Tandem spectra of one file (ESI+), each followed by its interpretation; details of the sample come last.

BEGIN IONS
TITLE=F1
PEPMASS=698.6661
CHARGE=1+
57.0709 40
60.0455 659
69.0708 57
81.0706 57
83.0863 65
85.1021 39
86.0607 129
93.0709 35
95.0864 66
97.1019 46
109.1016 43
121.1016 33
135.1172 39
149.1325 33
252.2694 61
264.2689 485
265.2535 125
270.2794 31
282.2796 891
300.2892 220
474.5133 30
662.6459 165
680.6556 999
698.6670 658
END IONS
Likely formula C43H87NO5 ([M+H]+, ion C43H88NO5+). Eluted at 7.5 min.
Peaks: 698.6670 C43H88NO5+ precursor; 680.6556 C43H86NO4+ (H2O lost); 662.6459 C43H84NO3+ (2 H2O lost); 282.2796 C18H36NO+; 265.2535 C18H33O+; 264.2689 C18H34N+; 252.2694 C17H34N+; 109.1016 C8H13+; 97.1019 C7H13+; 95.0864 C7H11+; 86.0607 C4H8NO+; 83.0863 C6H11+; 81.0706 C6H9+; 69.0708 C5H9+; 60.0455 C2H6NO+

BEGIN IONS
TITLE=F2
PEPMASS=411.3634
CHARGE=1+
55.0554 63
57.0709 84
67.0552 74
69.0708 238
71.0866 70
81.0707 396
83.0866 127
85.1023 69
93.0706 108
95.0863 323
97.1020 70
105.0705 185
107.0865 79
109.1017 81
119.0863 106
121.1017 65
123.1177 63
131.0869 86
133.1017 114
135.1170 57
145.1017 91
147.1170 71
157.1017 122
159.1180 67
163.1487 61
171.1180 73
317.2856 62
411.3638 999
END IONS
The ion is C29H47O+. Eluted at 7.5 min.
Peaks: 411.3638 C29H47O+ precursor; 317.2856 C22H37O+ (C7H10 lost); 171.1180 C13H15+; 163.1487 C12H19+; 159.1180 C12H15+; 157.1017 C12H13+; 147.1170 C11H15+; 145.1017 C11H13+; 135.1170 C10H15+; 133.1017 C10H13+; 131.0869 C10H11+; 123.1177 C9H15+; 119.0863 C9H11+; 109.1017 C8H13+; 107.0865 C8H11+; 105.0705 C8H9+; 97.1020 C7H13+; 95.0863 C7H11+; 93.0706 C7H9+; 85.1023 C6H13+; 83.0866 C6H11+; 81.0707 C6H9+; 71.0866 C5H11+; 69.0708 C5H9+; 67.0552 C5H7+; 57.0709 C4H9+; 55.0554 C4H7+

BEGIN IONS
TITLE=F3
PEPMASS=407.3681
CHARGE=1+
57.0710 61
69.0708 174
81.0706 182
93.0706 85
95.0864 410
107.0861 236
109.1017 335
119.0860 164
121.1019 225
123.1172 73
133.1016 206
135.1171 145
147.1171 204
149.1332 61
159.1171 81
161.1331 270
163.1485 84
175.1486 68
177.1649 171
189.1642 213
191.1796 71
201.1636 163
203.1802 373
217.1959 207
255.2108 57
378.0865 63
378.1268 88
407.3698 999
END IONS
The ion is C30H47+. Eluted at 7.5 min.
Peaks: 407.3698 C30H47+ precursor; 255.2108 C19H27+; 217.1959 C16H25+; 203.1802 C15H23+; 201.1636 C15H21+; 191.1796 C14H23+; 189.1642 C14H21+; 177.1649 C13H21+; 175.1486 C13H19+; 163.1485 C12H19+; 161.1331 C12H17+; 159.1171 C12H15+; 149.1332 C11H17+; 147.1171 C11H15+; 135.1171 C10H15+; 133.1016 C10H13+; 123.1172 C9H15+; 119.0860 C9H11+; 109.1017 C8H13+; 107.0861 C8H11+; 95.0864 C7H11+; 93.0706 C7H9+; 81.0706 C6H9+; 69.0708 C5H9+; 57.0710 C4H9+
Possible structures for C30H50O2 [M+H-2H2O]+ (probability): Betulin, C=C(C)C1CCC2(CO)CCC3(C)C(CCC4C5(C)CCC(O)C(C)(C)C5CCC43C)C12 0.06; Faradiol, CC1=CCC2(C)C(O)CC3(C)C(CCC4C5(C)CCC(O)C(C)(C)C5CCC43C)C2C1C 0.04; something else 0.90

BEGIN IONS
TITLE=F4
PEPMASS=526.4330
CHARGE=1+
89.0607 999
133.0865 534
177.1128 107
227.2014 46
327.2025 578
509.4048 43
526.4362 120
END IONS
Likely formula C27H56O8 ([M+NH4]+, ion C27H60NO8+). Eluted at 7.6 min.
Peaks: 526.4362 C27H60NO8+ precursor; 509.4048 C27H57O8+ (NH3 lost); 327.2025 C14H31O8+; 227.2014 C14H27O2+
Possible structures for C27H56O8 [M+NH4]+ (probability): CCCCCCCCCCCCCOCCOCCOCCOCCOCCOCCOCCO 0.19; CCCCCCCCCCCC(C)OCCOCCOCCOCCOCCOCCOCCO (in silico) 0.10; something else 0.71

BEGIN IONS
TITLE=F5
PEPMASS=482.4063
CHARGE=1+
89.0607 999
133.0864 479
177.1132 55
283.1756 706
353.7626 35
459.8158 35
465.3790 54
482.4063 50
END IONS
Likely formula C25H52O7 ([M+NH4]+, ion C25H56NO7+). Eluted at 7.6 min.
Peaks: 482.4063 C25H56NO7+ precursor; 465.3790 C25H53O7+ (NH3 lost); 283.1756 C12H27O7+
Possible structures for C25H52O7 [M+NH4]+ (probability): CCCCCCCCCCCCCOCCOCCOCCOCCOCCOCCO 0.28; CCCCCCCCCCCC(C)OCCOCCOCCOCCOCCOCCO (in silico) 0.06; something else 0.66

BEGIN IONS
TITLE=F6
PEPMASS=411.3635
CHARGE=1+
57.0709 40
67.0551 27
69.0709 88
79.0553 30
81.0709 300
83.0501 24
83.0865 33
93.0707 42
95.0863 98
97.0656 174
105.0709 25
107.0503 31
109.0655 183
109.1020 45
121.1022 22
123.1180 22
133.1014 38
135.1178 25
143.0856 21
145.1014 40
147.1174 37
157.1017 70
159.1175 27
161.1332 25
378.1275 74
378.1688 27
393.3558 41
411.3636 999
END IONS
Likely formula C29H46O ([M+H]+, ion C29H47O+). Eluted at 7.6 min.
Peaks: 411.3636 C29H47O+ precursor; 161.1332 C12H17+; 159.1175 C12H15+; 157.1017 C12H13+; 147.1174 C11H15+; 145.1014 C11H13+; 143.0856 C11H11+; 135.1178 C10H15+; 133.1014 C10H13+; 123.1180 C9H15+; 109.1020 C8H13+; 109.0655 C7H9O+; 107.0503 C7H7O+; 105.0709 C8H9+; 97.0656 C6H9O+; 95.0863 C7H11+; 93.0707 C7H9+; 83.0865 C6H11+; 83.0501 C5H7O+; 81.0709 C6H9+; 79.0553 C6H7+; 69.0709 C5H9+; 67.0551 C5H7+; 57.0709 C4H9+
Possible structures for C29H46O [M+H]+ (probability): Stigmasta-4,6-dien-3-one, CCC(CCC(C)C1CCC2C3C=CC4=CC(=O)CCC4(C)C3CCC12C)C(C)C 0.20; 2,4-Methylene cholesterol, C=C1CC2(C)C(=CCC3C2CCC2(C)C(C(C)CCCC(C)C)CCC32)C(=C)C1O 0.13; CCC1=CC2=CC(=O)CCC2(C)C2CCC3(C)C(C(C)CCCC(C)C)CCC3C12 0.04; something else 0.63

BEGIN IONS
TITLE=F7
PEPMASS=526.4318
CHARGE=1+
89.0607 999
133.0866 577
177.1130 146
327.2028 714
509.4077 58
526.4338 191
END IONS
Likely formula C27H56O8 ([M+NH4]+, ion C27H60NO8+). Likely class: Organooxygen compounds. Eluted at 7.7 min.
Peaks: 526.4338 C27H60NO8+ precursor; 509.4077 C27H57O8+ (NH3 lost); 327.2028 C14H31O8+
Possible structures for C27H56O8 [M+NH4]+ (probability): CCCCCCCCCCCCCOCCOCCOCCOCCOCCOCCOCCO 0.19; CCCCCCCCCCCC(C)OCCOCCOCCOCCOCCOCCOCCO (in silico) 0.10; something else 0.71

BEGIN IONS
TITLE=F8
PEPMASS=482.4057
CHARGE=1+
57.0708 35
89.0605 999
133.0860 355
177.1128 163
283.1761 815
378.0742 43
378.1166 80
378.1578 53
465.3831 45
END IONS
Likely formula C25H52O7 ([M+NH4]+, ion C25H56NO7+). Likely class: Organooxygen compounds. Eluted at 7.7 min.
Peaks: 465.3831 C25H53O7+ (NH3 lost); 283.1761 C12H27O7+
Possible structures for C25H52O7 [M+NH4]+ (probability): CCCCCCCCCCCCCOCCOCCOCCOCCOCCOCCO 0.28; CCCCCCCCCCCC(C)OCCOCCOCCOCCOCCOCCO (in silico) 0.06; something else 0.66

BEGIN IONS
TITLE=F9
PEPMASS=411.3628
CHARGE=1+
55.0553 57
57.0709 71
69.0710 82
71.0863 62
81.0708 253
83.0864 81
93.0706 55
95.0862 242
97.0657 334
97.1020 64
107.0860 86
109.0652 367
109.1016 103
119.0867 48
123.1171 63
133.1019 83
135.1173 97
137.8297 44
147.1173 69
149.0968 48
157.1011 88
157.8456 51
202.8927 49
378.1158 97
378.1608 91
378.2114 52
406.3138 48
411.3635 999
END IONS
Best ion formula, uncertain: C29H47O+. Eluted at 7.7 min.
Peaks: 411.3635 C29H47O+ precursor; 157.1011 C12H13+; 149.0968 C10H13O+; 147.1173 C11H15+; 135.1173 C10H15+; 133.1019 C10H13+; 123.1171 C9H15+; 119.0867 C9H11+; 109.1016 C8H13+; 109.0652 C7H9O+; 107.0860 C8H11+; 97.1020 C7H13+; 97.0657 C6H9O+; 95.0862 C7H11+; 93.0706 C7H9+; 83.0864 C6H11+; 81.0708 C6H9+; 71.0863 C5H11+; 69.0710 C5H9+; 57.0709 C4H9+; 55.0553 C4H7+
Possible structures for C29H46O [M+H]+ (probability): Stigmasta-4,22-dien-3-one, CCC(C=CC(C)C1CCC2C3CCC4=CC(=O)CCC4(C)C3CCC12C)C(C)C 0.19; C=C(CCC(C)C1CCC2C3CCC4=CC(=O)CCC4(C)C3CCC12C)C(C)(C)C 0.05; C=C(CCC(C)C1CCC2C3CCC4=CC(=O)CCC4(C)C3CCC12C)C(C)CC 0.04; something else 0.72

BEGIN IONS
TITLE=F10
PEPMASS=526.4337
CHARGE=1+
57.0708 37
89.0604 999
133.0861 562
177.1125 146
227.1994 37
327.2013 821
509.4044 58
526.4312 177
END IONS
Likely formula C27H56O8 ([M+NH4]+, ion C27H60NO8+). Eluted at 7.7 min.
Peaks: 526.4312 C27H60NO8+ precursor; 509.4044 C27H57O8+ (NH3 lost); 327.2013 C14H31O8+
Possible structures for C27H56O8 [M+NH4]+ (probability): CCCCCCCCCCCCCOCCOCCOCCOCCOCCOCCOCCO 0.19; CCCCCCCCCCCC(C)OCCOCCOCCOCCOCCOCCOCCO (in silico) 0.10; something else 0.71

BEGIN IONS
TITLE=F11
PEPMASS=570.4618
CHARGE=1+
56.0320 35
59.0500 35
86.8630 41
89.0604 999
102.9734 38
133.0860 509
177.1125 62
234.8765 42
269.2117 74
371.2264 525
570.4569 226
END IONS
Likely formula C29H60O9 ([M+NH4]+, ion C29H64NO9+). Eluted at 7.7 min.
Peaks: 570.4569 C29H64NO9+ precursor; 269.2117 C16H29O3+; 177.1125 C8H17O4+; 133.0860 C6H13O3+; 89.0604 C4H9O2+
Possible structures for C29H60O9 [M+NH4]+ (probability): CCCCCCCCCCCC(C)OCCOCCOCCOCCOCCOCCOCCOCCO 0.26; CCCCCCCCCCCCCOCCOCCOCCOCCOCCOCCOCCOCCO 0.14; CCCCCCCCCCC(CC)OCCOCCOCCOCCOCCOCCOCCOCCO (in silico) 0.04; CCCCCCC(CCCCCC)OCCOCCOCCOCCOCCOCCOCCOCCO (in silico) 0.03; something else 0.53

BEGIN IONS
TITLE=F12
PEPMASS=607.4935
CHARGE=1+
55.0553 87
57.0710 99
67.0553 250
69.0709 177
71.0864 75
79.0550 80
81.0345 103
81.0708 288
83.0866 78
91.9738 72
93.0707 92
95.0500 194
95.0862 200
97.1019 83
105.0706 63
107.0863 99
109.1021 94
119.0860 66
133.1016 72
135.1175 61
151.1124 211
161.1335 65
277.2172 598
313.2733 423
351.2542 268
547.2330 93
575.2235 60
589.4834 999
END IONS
Best ion formula, uncertain: C37H67O6+. Eluted at 7.7 min.
Peaks: 589.4834 C37H65O5+ (H2O lost); 351.2542 C21H35O4+; 313.2733 C19H37O3+; 277.2172 C18H29O2+; 161.1335 C12H17+; 151.1124 C10H15O+; 135.1175 C10H15+; 133.1016 C10H13+; 119.0860 C9H11+; 109.1021 C8H13+; 107.0863 C8H11+; 105.0706 C8H9+; 97.1019 C7H13+; 95.0862 C7H11+; 95.0500 C6H7O+; 93.0707 C7H9+; 83.0866 C6H11+; 81.0708 C6H9+; 81.0345 C5H5O+; 79.0550 C6H7+; 71.0864 C5H11+; 69.0709 C5H9+; 67.0553 C5H7+; 57.0710 C4H9+; 55.0553 C4H7+

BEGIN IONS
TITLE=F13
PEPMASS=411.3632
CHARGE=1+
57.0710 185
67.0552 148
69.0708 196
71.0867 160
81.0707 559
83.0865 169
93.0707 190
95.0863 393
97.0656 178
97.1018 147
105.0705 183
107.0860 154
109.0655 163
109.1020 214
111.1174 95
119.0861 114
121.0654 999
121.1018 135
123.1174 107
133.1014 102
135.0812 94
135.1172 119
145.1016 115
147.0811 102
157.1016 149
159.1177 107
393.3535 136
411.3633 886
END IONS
The ion is C29H47O+. Eluted at 7.7 min.
Peaks: 411.3633 C29H47O+ precursor; 393.3535 C29H45+ (H2O lost); 159.1177 C12H15+; 157.1016 C12H13+; 147.0811 C10H11O+; 145.1016 C11H13+; 135.1172 C10H15+; 135.0812 C9H11O+; 133.1014 C10H13+; 123.1174 C9H15+; 121.0654 C8H9O+; 119.0861 C9H11+; 111.1174 C8H15+; 109.1020 C8H13+; 109.0655 C7H9O+; 107.0860 C8H11+; 105.0705 C8H9+; 97.1018 C7H13+; 97.0656 C6H9O+; 95.0863 C7H11+; 93.0707 C7H9+; 83.0865 C6H11+; 81.0707 C6H9+; 71.0867 C5H11+; 69.0708 C5H9+; 67.0552 C5H7+; 57.0710 C4H9+
Possible structures for C29H46O [M+H]+ (probability): CCC(CCC(C)C1CCC2C3CC=C4CC(=O)C=CC4(C)C3CCC12C)C(C)C 0.12; something else 0.88

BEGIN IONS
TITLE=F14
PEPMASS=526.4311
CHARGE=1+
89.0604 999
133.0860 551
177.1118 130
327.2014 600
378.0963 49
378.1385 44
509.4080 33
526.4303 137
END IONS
Likely formula C27H56O8 ([M+NH4]+, ion C27H60NO8+). Eluted at 7.8 min.
Peaks: 526.4303 C27H60NO8+ precursor; 327.2014 C14H31O8+
Possible structures for C27H56O8 [M+NH4]+ (probability): CCCCCCCCCCCCCOCCOCCOCCOCCOCCOCCOCCO 0.19; CCCCCCCCCCCC(C)OCCOCCOCCOCCOCCOCCOCCO (in silico) 0.10; something else 0.71

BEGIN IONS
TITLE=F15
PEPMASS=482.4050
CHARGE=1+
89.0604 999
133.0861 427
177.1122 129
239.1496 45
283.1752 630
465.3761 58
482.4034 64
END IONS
Likely formula C25H52O7 ([M+NH4]+, ion C25H56NO7+). Likely class: Organooxygen compounds. Eluted at 7.8 min.
Peaks: 482.4034 C25H56NO7+ precursor; 283.1752 C12H27O7+; 239.1496 C10H23O6+
Possible structures for C25H52O7 [M+NH4]+ (probability): CCCCCCCCCCCCCOCCOCCOCCOCCOCCOCCO 0.28; CCCCCCCCCCCC(C)OCCOCCOCCOCCOCCOCCO (in silico) 0.06; something else 0.66

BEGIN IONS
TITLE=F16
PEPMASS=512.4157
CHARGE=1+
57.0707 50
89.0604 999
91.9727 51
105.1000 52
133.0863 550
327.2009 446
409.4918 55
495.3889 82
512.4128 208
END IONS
Likely formula C26H54O8 ([M+NH4]+, ion C26H58NO8+). Eluted at 7.8 min.
Peaks: 512.4128 C26H58NO8+ precursor; 495.3889 C26H55O8+ (NH3 lost); 327.2009 C14H31O8+; 133.0863 C6H13O3+; 89.0604 C4H9O2+; 57.0707 C4H9+
Possible structures for C26H54O8 [M+NH4]+ (probability): Dodecylheptaglycol, CCCCCCCCCCCCOCCOCCOCCOCCOCCOCCOCCO 0.30; CCCCCCCCCCC(C)OCCOCCOCCOCCOCCOCCOCCO (in silico) 0.05; something else 0.65

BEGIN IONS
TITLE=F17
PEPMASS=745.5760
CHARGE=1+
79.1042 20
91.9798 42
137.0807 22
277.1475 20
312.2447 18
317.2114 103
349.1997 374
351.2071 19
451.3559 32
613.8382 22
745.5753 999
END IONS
No annotation. Eluted at 7.8 min.

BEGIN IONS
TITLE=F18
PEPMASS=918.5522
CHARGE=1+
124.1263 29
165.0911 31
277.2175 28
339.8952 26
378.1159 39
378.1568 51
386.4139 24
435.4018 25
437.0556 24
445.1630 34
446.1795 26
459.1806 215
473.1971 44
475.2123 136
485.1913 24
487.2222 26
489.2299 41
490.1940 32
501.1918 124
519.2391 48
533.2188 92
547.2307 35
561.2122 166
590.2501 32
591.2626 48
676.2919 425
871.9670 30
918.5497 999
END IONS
No confident match or formula. Eluted at 7.8 min.

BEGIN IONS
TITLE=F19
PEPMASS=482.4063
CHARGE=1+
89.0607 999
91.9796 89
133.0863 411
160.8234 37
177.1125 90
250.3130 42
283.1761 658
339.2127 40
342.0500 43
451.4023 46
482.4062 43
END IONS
Likely formula C25H52O7 ([M+NH4]+, ion C25H56NO7+). Eluted at 7.8 min.
Peaks: 482.4062 C25H56NO7+ precursor; 283.1761 C12H27O7+
Possible structures for C25H52O7 [M+NH4]+ (probability): CCCCCCCCCCCCCOCCOCCOCCOCCOCCOCCO 0.28; CCCCCCCCCCCC(C)OCCOCCOCCOCCOCCOCCO (in silico) 0.06; something else 0.66

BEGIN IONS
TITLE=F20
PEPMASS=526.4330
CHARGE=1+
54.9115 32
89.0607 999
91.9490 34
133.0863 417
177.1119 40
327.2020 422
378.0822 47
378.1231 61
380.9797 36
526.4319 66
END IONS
Likely formula C27H56O8 ([M+NH4]+, ion C27H60NO8+). Eluted at 7.8 min.
Peaks: 526.4319 C27H60NO8+ precursor; 327.2020 C14H31O8+
Possible structures for C27H56O8 [M+NH4]+ (probability): CCCCCCCCCCCCCOCCOCCOCCOCCOCCOCCOCCO 0.19; CCCCCCCCCCCC(C)OCCOCCOCCOCCOCCOCCOCCO (in silico) 0.10; something else 0.71

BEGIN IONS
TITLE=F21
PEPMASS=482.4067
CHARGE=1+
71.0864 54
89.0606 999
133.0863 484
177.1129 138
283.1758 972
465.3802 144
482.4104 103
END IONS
Likely formula C25H52O7 ([M+NH4]+, ion C25H56NO7+). Eluted at 7.9 min.
Peaks: 482.4104 C25H56NO7+ precursor; 465.3802 C25H53O7+ (NH3 lost); 283.1758 C12H27O7+; 71.0864 C5H11+
Possible structures for C25H52O7 [M+NH4]+ (probability): CCCCCCCCCCCCCOCCOCCOCCOCCOCCOCCO 0.28; CCCCCCCCCCCC(C)OCCOCCOCCOCCOCCOCCO (in silico) 0.06; something else 0.66

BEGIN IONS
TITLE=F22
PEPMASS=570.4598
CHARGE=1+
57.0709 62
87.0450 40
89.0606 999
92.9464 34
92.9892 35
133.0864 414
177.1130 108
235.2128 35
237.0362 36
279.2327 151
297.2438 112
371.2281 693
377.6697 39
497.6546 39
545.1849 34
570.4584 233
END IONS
Likely formula C29H60O9 ([M+NH4]+, ion C29H64NO9+). Eluted at 7.9 min.
Peaks: 570.4584 C29H64NO9+ precursor; 371.2281 C16H35O9+; 297.2438 C18H33O3+; 279.2327 C18H31O2+; 177.1130 C8H17O4+; 133.0864 C6H13O3+; 89.0606 C4H9O2+; 57.0709 C4H9+
Possible structures for C29H60O9 [M+NH4]+ (probability): CCCCCCCCCCCC(C)OCCOCCOCCOCCOCCOCCOCCOCCO 0.26; CCCCCCCCCCCCCOCCOCCOCCOCCOCCOCCOCCOCCO 0.14; CCCCCCCCCCC(CC)OCCOCCOCCOCCOCCOCCOCCOCCO (in silico) 0.04; CCCCCCC(CCCCCC)OCCOCCOCCOCCOCCOCCOCCOCCO (in silico) 0.03; something else 0.53

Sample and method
Organism: Bruguiera cylindrica
MS platform: Q Exactive
Preparation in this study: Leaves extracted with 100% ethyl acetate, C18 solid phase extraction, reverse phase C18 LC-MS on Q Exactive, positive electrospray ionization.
Run details: material: leaves; extract: ethyl acetate (100%); method: Q Exactive, reverse phase C18, ESI positive
Study: sdiv ecometabolomics toydataset
Tags: ecometabolomics
MassIVE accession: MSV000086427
